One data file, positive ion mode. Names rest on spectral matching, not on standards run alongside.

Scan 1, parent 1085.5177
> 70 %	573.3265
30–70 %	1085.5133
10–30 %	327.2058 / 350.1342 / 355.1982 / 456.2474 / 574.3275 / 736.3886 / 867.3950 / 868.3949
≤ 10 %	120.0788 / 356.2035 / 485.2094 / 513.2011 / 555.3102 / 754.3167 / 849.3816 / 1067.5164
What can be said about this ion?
No confident match or formula. tR 4.2 min.

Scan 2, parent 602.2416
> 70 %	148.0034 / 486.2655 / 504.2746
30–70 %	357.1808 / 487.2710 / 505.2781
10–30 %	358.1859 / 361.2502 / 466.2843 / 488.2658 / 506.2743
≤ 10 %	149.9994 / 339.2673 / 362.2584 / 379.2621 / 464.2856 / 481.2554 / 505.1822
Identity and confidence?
Level 2: C26H45NO9S2 | [M+Na]+ | CC(CCC(=O)NCCS(=O)(=O)O)C1CCC2C3CCC4CC(OS(=O)(=O)O)CCC4(C)C3CC(O)C12C. tR 4.8 min.

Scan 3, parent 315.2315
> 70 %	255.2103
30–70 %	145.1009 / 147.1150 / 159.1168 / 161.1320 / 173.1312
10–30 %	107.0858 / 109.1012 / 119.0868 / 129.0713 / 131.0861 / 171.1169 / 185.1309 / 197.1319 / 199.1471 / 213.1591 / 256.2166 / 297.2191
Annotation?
Ion formula C21H31O2+; adduct and structure open. Likely class: Steroids and steroid derivatives. Estimated probability 1.00. tR 4.2 min.
Possible structures (probability): 30% 17alpha-hydroxypregnenolone, CC(=O)C1(O)CCC2C3CC=C4CC(O)CCC4(C)C3CCC21C as [M+H-H2O]+ | 10% 5beta-pregn-11-ene-3,20-dione, CC(=O)C1CCC2C3CCC4CC(=O)CCC4(C)C3C=CC12C as [M+H]+ | 60% other

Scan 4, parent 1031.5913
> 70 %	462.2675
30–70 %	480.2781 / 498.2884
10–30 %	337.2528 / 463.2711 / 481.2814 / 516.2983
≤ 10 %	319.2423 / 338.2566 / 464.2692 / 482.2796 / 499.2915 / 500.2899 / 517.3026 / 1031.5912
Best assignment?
Ion formula C52H91N2O14S2+; adduct and structure open. Likely class: Steroids and steroid derivatives. Estimated probability 1.00. tR 4.9 min.

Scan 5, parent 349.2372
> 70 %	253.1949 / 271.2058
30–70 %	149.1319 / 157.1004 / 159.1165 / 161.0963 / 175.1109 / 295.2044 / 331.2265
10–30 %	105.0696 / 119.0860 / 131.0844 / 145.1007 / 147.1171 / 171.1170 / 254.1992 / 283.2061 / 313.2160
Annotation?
Ion formula C21H33O4+; adduct and structure open. Likely class: Steroids and steroid derivatives. Estimated probability 1.00. tR 4.3 min.

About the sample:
Source: Acinonyx jubatus
Acquired on: maXis
Time: Day 7
Health: healthy
Material: feces
Method: C18 positive ESI maXis
Treatment: diet change to new meat diet
Title: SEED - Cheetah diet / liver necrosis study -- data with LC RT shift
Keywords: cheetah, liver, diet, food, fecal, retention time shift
